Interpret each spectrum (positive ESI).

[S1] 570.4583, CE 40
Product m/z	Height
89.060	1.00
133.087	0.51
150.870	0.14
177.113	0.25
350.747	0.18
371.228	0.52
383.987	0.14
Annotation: C29H64NO9+; most likely C29H60O9 as [M+NH4]+. No structure assigned. Likely class: Organooxygen compounds. Estimated probability 0.93. Retention time: 693 s.
Annotated peaks: 177.113 C8H17O4+; 133.087 C6H13O3+; 89.060 C4H9O2+
Candidates for C29H60O9 [M+NH4]+, with the chance of each: 26% CCCCCCCCCCCC(C)OCCOCCOCCOCCOCCOCCOCCOCCO; 14% CCCCCCCCCCCCCOCCOCCOCCOCCOCCOCCOCCOCCO; 4% CCCCCCCCCCC(CC)OCCOCCOCCOCCOCCOCCOCCOCCO (in silico); 3% CCCCCCC(CCCCCC)OCCOCCOCCOCCOCCOCCOCCOCCO (in silico); 53% none of these

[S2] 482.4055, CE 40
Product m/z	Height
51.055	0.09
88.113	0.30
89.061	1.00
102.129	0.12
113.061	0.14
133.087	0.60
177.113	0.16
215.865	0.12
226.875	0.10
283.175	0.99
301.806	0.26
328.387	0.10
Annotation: Ion formula C25H56NO7+; adduct and structure open. Likely class: Organooxygen compounds. Estimated probability 0.98. Retention time: 691 s.
Annotated peaks: 113.061 C6H9O2+

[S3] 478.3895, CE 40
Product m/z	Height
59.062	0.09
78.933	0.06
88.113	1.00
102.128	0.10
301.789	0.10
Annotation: Ion formula C29H52NO4+; adduct and structure open. Estimated probability 0.97. Retention time: 687 s.
Annotated peaks: 102.128 C6H16N+; 88.113 C5H14N+

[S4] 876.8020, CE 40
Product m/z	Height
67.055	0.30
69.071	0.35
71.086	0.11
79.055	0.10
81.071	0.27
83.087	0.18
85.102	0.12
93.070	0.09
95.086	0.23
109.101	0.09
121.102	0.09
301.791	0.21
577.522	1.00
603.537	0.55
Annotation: [M+NH4]+ of TG 52:2, C55H102O6 (rule-based lipid annotation). Retention time: 693 s.
Annotated peaks: 603.537 C39H71O4+; 577.522 C37H69O4+; 121.102 C9H13+; 109.101 C8H13+; 95.086 C7H11+; 93.070 C7H9+; 85.102 C6H13+; 83.087 C6H11+; 81.071 C6H9+; 79.055 C6H7+; 71.086 C5H11+; 69.071 C5H9+; 67.055 C5H7+

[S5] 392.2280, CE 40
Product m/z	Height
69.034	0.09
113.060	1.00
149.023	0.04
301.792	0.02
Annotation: C18H34NO8+; most likely C18H30O8 as [M+NH4]+. No structure assigned. Estimated probability 0.98. Retention time: 692 s.
Annotated peaks: 149.023 C8H5O3+; 113.060 C6H9O2+; 69.034 C4H5O+
Candidates for C18H30O8 [M+NH4]+, with the chance of each: 53% C=C(C)C(=O)OCCOCCOCCOCCOCCOC(=O)C(=C)C; 47% none of these

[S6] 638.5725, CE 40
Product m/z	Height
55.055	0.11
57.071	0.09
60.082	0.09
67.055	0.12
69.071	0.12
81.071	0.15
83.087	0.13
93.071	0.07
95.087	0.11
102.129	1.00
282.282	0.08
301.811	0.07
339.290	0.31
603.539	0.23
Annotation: Ion formula C39H76NO5+; adduct and structure open. Likely class: Glycerolipids. Estimated probability 1.00. Retention time: 693 s.
Annotated peaks: 603.539 C39H71O4+; 282.282 C18H36NO+; 95.087 C7H11+; 93.071 C7H9+; 83.087 C6H11+; 81.071 C6H9+; 69.071 C5H9+; 67.055 C5H7+; 57.071 C4H9+; 55.055 C4H7+

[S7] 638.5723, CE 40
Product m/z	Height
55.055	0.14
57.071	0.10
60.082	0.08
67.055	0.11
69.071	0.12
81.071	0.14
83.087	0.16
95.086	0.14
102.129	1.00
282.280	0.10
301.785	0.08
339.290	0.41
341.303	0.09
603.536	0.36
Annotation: Ion formula C39H76NO5+; adduct and structure open. Likely class: Glycerolipids. Estimated probability 1.00. Retention time: 689 s.
Annotated peaks: 282.280 C18H36NO+; 95.086 C7H11+; 83.087 C6H11+; 81.071 C6H9+; 69.071 C5H9+; 67.055 C5H7+; 57.071 C4H9+; 55.055 C4H7+

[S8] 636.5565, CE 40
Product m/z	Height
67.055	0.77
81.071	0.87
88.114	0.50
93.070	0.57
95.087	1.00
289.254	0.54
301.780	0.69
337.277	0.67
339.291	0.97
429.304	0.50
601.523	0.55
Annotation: Ion formula C39H74NO5+; adduct and structure open. Likely class: Glycerolipids. Estimated probability 0.99. Retention time: 688 s.
Annotated peaks: 601.523 C39H69O4+; 339.291 C21H39O3+; 289.254 C20H33O+; 95.087 C7H11+; 93.070 C7H9+; 81.071 C6H9+; 67.055 C5H7+

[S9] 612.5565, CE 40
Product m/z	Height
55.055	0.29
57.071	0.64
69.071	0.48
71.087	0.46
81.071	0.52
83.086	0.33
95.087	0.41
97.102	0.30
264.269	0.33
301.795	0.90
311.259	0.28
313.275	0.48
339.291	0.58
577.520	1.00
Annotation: Fragments are those of a diacylglycerol. Mass fits DG 34:1, C37H70O5, as [M+NH4]+. Sum composition; the individual chains are not resolved. Retention time: 686 s.
Annotated peaks: 339.291 C21H39O3+; 313.275 C19H37O3+; 311.259 C19H35O3+; 264.269 C18H34N+; 97.102 C7H13+; 95.087 C7H11+; 83.086 C6H11+; 81.071 C6H9+; 71.087 C5H11+; 69.071 C5H9+; 57.071 C4H9+; 55.055 C4H7+

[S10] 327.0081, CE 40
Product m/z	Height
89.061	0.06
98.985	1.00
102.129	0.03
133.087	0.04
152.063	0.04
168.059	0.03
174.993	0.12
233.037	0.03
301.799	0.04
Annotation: Ion formula C9H19Cl3O4P+; adduct and structure open. Likely class: Organic phosphoric acids and derivatives. Estimated probability 0.98. Retention time: 694 s.
Candidates for C9H18Cl3O4P [M+H]+, with the chance of each: 28% Tris(1-chloro-2-propyl)phosphate, CC(CCl)OP(=O)(OC(C)CCl)OC(C)CCl; 5% bis(1-chloropropan-2-yl) 2-chloropropyl phosphate, CC(Cl)COP(=O)(OC(C)CCl)OC(C)CCl; 4% Tris(2-chloropropyl) phosphate, CC(Cl)COP(=O)(OCC(C)Cl)OCC(C)Cl; 63% none of these

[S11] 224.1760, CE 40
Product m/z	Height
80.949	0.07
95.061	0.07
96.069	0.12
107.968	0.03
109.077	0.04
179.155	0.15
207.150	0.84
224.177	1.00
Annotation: Ion formula C12H22N3O+; adduct and structure open. Estimated probability 0.96. Retention time: 689 s.
Annotated peaks: 224.177 C12H22N3O+ (precursor); 207.150 C12H19N2O+; 179.155 C11H19N2+; 109.077 C6H9N2+; 95.061 C5H7N2+

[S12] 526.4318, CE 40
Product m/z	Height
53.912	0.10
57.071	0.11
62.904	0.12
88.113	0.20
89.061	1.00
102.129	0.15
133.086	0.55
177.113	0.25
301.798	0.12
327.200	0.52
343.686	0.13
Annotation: C27H60NO8+; most likely C27H56O8 as [M+NH4]+. No structure assigned. Likely class: Organooxygen compounds. Estimated probability 0.95. Retention time: 686 s.
Annotated peaks: 57.071 C4H9+
Candidates for C27H56O8 [M+NH4]+, with the chance of each: 19% CCCCCCCCCCCCCOCCOCCOCCOCCOCCOCCOCCO; 10% CCCCCCCCCCCC(C)OCCOCCOCCOCCOCCOCCOCCO (in silico); 71% none of these

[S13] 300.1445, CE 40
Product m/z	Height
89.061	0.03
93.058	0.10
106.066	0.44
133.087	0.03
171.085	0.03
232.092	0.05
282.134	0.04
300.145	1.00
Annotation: Ion C14H22NO6+; neutral C14H21NO6, RDBE 5; structure open. Retention time: 687 s.
Annotated peaks: 300.145 C14H22NO6+ (precursor); 133.087 C6H13O3+; 106.066 C7H8N+; 93.058 C6H7N+•; 89.061 C4H9O2+

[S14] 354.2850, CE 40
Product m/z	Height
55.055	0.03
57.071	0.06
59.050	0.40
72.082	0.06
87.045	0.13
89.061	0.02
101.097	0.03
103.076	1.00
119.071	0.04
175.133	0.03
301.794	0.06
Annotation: C17H40NO6+; most likely C17H36O6 as [M+NH4]+. No structure assigned. Likely class: Organooxygen compounds. Estimated probability 0.95. Retention time: 688 s.
Annotated peaks: 103.076 C5H11O2+; 87.045 C4H7O2+; 59.050 C3H7O+; 57.071 C4H9+
Candidates for C17H36O6 [M+NH4]+, with the chance of each: 38% CCCCOCCOCCOCOCCOCCOCCCC; 62% none of these

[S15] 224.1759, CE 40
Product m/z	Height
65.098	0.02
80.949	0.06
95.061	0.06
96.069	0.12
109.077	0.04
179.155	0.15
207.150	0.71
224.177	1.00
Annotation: Ion formula C12H22N3O+; adduct and structure open. Estimated probability 0.96. Retention time: 694 s.
Annotated peaks: 224.177 C12H22N3O+ (precursor); 207.150 C12H19N2O+; 179.155 C11H19N2+; 109.077 C6H9N2+; 95.061 C5H7N2+

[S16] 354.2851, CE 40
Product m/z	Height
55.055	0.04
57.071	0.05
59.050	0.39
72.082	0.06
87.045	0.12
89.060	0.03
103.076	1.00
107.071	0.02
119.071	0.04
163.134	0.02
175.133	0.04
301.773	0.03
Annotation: C17H40NO6+; most likely C17H36O6 as [M+NH4]+. No structure assigned. Likely class: Organooxygen compounds. Estimated probability 0.94. Retention time: 692 s.
Annotated peaks: 119.071 C5H11O3+; 103.076 C5H11O2+; 87.045 C4H7O2+; 59.050 C3H7O+; 57.071 C4H9+; 55.055 C4H7+
Candidates for C17H36O6 [M+NH4]+, with the chance of each: 38% CCCCOCCOCCOCOCCOCCOCCCC; 62% none of these

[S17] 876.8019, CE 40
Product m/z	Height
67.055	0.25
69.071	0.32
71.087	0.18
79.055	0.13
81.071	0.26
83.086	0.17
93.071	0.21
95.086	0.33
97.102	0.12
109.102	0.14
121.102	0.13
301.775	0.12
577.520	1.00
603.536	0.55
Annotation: Level 3: TG 52:2 | C55H102O6 | [M+NH4]+. Retention time: 688 s.
Annotated peaks: 121.102 C9H13+; 109.102 C8H13+; 97.102 C7H13+; 95.086 C7H11+; 93.071 C7H9+; 83.086 C6H11+; 81.071 C6H9+; 79.055 C6H7+; 71.087 C5H11+; 69.071 C5H9+; 67.055 C5H7+

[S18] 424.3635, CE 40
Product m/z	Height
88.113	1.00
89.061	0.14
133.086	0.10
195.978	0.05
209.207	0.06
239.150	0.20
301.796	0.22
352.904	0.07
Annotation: Ion formula C22H50NO6+; adduct and structure open. Likely class: Organooxygen compounds. Estimated probability 0.94. Retention time: 689 s.
Annotated peaks: 239.150 C10H23O6+

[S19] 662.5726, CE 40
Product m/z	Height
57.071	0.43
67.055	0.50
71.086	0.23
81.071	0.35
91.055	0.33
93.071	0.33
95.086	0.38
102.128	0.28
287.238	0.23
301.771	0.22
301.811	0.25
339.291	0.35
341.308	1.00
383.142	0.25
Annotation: Ion formula C41H76NO5+; adduct and structure open. Likely class: Glycerolipids. Estimated probability 0.99. Retention time: 690 s.
Annotated peaks: 341.308 C21H41O3+; 339.291 C21H39O3+; 287.238 C20H31O+; 95.086 C7H11+; 93.071 C7H9+; 91.055 C7H7+; 81.071 C6H9+; 71.086 C5H11+; 67.055 C5H7+; 57.071 C4H9+

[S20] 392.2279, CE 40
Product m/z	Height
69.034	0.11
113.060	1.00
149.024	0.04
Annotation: C18H34NO8+; most likely C18H30O8 as [M+NH4]+. No structure assigned. Estimated probability 0.98. Retention time: 687 s.
Annotated peaks: 149.024 C8H5O3+; 113.060 C6H9O2+; 69.034 C4H5O+
Candidates for C18H30O8 [M+NH4]+, with the chance of each: 53% C=C(C)C(=O)OCCOCCOCCOCCOCCOC(=O)C(=C)C; 47% none of these

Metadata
MS platform: Thermo Q Exactive HF hybrid Orbitrap
Run type: blank
Dataset: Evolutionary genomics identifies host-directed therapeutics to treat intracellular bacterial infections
